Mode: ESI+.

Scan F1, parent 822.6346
peakList = [(67.0548,8,"C5H7+"),(71.0735,9),(71.0861,10,"C5H11+"),(81.0703,7,"C6H9+"),(86.0968,63,"C5H12N+"),(124.9998,20),(146.9816,20,"C2H5NaO4P+"),(184.0732,100),(763.5600,9),(764.5792,7)]
Interpretation: Composition C46H90NNaO7P+; not identified further. Likely class: Glycerophospholipids. This ion alone may not settle the call. Confidence 0.91. tR 4.0 min.

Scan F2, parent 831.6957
peakList = [(60.0814,5,"C3H10N+"),(86.0968,34,"C5H12N+"),(124.9998,21,"C2H6O4P+"),(184.0732,100,"C5H15NO4P+"),(185.0767,6)]
Interpretation: Composition C47H96N2O7P+; not identified further. This ion alone may not settle the call. Confidence 0.98. tR 3.1 min.

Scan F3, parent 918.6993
peakList = [(86.0968,37,"C5H12N+"),(124.9999,22,"C2H6O4P+"),(146.9817,4),(184.0732,100,"C5H15NO4P+"),(185.0765,5)]
Interpretation: Ion C54H97NO8P+, likely [M+H]+ of C54H96NO8P; structure open. Confidence 0.96. tR 3.9 min.

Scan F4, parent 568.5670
peakList = [(57.0706,17,"C4H9+"),(60.0451,100,"C2H6NO+"),(67.0549,11,"C5H7+"),(70.0558,10),(282.2779,19),(300.2891,42),(312.3237,11),(328.3201,10),(426.4017,10),(568.5653,39,"C36H74NO3+ precursor")]
Interpretation: Composition C36H74NO3+; not identified further. Confidence 0.95. tR 3.6 min.
Chance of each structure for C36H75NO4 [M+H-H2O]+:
CCCCCCCCCCCCCCCCCC(O)NC(CO)C(O)C(O)CCCCCCCCCCCCCC (in silico): 0.17
something else: 0.83

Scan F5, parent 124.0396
peakList = [(78.0343,4,"C5H4N+"),(80.0500,23,"C5H6N+"),(81.0533,1),(83.0608,3),(95.0495,1),(96.0447,10,"C5H6NO+"),(106.0291,2,"C6H4NO+"),(107.0606,1),(124.0394,100,"C6H6NO2+ precursor")]
Interpretation: Composition C6H6NO2+; not identified further. Confidence 1.00. tR 3.0 min.

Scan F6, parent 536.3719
peakList = [(55.0549,26,"C4H7+"),(57.0705,24,"C4H9+"),(62.0607,23,"C2H8NO+"),(69.0705,26,"C5H9+"),(86.0968,34,"C5H12N+"),(104.1072,100,"C5H14NO+"),(184.0731,29,"C5H15NO4P+"),(395.3513,85),(396.3548,23),(397.3652,32)]
Interpretation: Composition C27H55NO7P+; not identified further. Confidence 1.00. tR 3.2 min.

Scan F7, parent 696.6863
peakList = [(57.0706,54,"C4H9+"),(60.0450,100,"C2H6NO+"),(67.0549,31,"C5H7+"),(69.0705,32,"C5H9+"),(81.0704,31,"C6H9+"),(95.0857,33,"C7H11+"),(146.9818,36),(292.2989,37),(310.3099,40),(678.6743,60)]
Interpretation: Ion C44H90NO4+, likely [M+H]+ of C44H89NO4; structure open. Confidence 0.92. tR 3.7 min.

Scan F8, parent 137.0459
peakList = [(56.0501,1),(91.0545,1),(94.0403,4,"C4H4N3+"),(95.0607,2),(97.0762,1),(109.0763,2),(110.0351,6,"C4H4N3O+"),(110.0717,1),(119.0353,7,"C5H3N4+"),(137.0457,100,"C5H5N4O+ precursor")]
Interpretation: Ion C5H5N4O+, likely [M+H]+ of C5H4N4O; structure open. Confidence 0.93. tR 3.8 min.
Chance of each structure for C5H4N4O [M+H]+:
Hypoxanthine, Oc1ncnc2nc[nH]c12: 0.23
Allopurinol, Oc1ncnc2n[nH]cc12: 0.07
2-Hydroxypurine, O=c1ncc2[nH]cnc2[nH]1: 0.03
something else: 0.67

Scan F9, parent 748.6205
peakList = [(60.0814,5,"C3H10N+"),(86.0968,28,"C5H12N+"),(124.9998,18,"C2H6O4P+"),(184.0732,100,"C5H15NO4P+"),(185.0767,7)]
Interpretation: Level 3: PC O-34:0 | C42H86NO7P | [M+H]+. Only the total of carbons and double bonds is known. tR 3.7 min.

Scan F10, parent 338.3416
peakList = [(55.0549,70,"C4H7+"),(57.0705,58,"C4H9+"),(67.0548,49,"C5H7+"),(69.0704,100,"C5H9+"),(71.0861,39,"C5H11+"),(81.0703,60,"C6H9+"),(83.0859,80,"C6H11+"),(95.0858,67,"C7H11+"),(97.1013,41,"C7H13+"),(338.3415,80,"C22H44NO+ precursor")]
Interpretation: Composition C22H44NO+; not identified further. Confidence 1.00. tR 3.6 min.

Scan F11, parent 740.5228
peakList = [(57.0706,46,"C4H9+"),(67.0548,41,"C5H7+"),(71.0861,30,"C5H11+"),(81.0703,36,"C6H9+"),(86.0968,53,"C5H12N+"),(91.0546,36,"C7H7+"),(95.0858,35,"C7H11+"),(184.0732,100,"C5H15NO4P+"),(313.2729,35),(599.5024,71)]
Interpretation: Composition C41H75NO8P+; not identified further. Confidence 0.99. tR 3.8 min.

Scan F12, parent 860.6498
peakList = [(60.0814,5,"C3H10N+"),(67.0548,5,"C5H7+"),(71.0734,5),(81.0703,5,"C6H9+"),(86.0968,40,"C5H12N+"),(124.9998,20,"C2H6O4P+"),(146.9815,9),(184.0731,100,"C5H15NO4P+"),(185.0767,5),(283.0183,4)]
Interpretation: Ion formula probably C51H91NO7P+. tR 3.8 min.

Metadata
Mass spectrometer: Q Exactive Plus
Study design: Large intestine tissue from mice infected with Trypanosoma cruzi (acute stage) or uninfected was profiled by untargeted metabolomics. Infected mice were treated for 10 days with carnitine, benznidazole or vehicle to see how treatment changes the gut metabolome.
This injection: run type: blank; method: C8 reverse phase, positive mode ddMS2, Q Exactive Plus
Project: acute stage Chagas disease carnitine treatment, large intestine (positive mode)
